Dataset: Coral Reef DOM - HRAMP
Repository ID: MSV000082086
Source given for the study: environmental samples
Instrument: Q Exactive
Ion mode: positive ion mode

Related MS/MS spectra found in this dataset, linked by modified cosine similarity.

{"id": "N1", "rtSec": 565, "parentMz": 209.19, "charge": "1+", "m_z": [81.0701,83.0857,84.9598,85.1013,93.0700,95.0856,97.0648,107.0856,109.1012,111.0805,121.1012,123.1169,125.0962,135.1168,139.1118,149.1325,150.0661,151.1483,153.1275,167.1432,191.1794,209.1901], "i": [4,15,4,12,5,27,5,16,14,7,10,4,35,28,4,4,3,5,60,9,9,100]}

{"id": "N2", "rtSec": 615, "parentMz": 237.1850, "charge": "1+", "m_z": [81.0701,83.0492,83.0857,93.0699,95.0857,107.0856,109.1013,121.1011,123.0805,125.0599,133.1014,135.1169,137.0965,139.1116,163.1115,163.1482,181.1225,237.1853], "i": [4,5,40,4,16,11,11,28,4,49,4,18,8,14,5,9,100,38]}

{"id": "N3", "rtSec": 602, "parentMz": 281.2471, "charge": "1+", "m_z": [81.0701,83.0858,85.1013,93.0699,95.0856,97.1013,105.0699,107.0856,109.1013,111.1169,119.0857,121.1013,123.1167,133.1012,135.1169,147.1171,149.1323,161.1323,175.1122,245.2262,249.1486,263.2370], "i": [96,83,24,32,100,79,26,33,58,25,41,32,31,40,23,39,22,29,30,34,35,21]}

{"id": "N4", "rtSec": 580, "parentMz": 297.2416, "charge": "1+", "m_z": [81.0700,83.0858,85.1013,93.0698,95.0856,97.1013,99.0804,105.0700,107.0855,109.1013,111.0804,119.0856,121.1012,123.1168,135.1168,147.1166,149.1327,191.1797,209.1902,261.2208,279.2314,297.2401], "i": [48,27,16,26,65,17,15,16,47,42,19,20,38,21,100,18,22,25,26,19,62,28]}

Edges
N4 = N3 +O (15.9946)
N4 = N1 +C4H8O2 (88.0517)
N2 = N1 +CO (27.9950)

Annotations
N3: Lipid FA 18:2 (C18H32O2, [M+H]+), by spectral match. (fatty acid)
N4: [M+H]+ of C18H32O3. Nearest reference: FA 18:2;O; the fit is partial.
N1: C14H26O2, seen as [M+H-H2O]+. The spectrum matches 2,4,7,9-Tetramethyl-5-decyne-4,7-diol, CC(C)CC(C)(O)C#CC(C)(O)CC(C)C (MSI level 2). Compound class: Organic oxygen compounds > Organooxygen compounds.
N2: C15H24O2, [M+H]+: BHT-OH or an isomer (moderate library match). CC1(O)C=C(C(C)(C)C)C(=O)C(C(C)(C)C)=C1. Compound class: Lipids and lipid-like molecules > Prenol lipids.
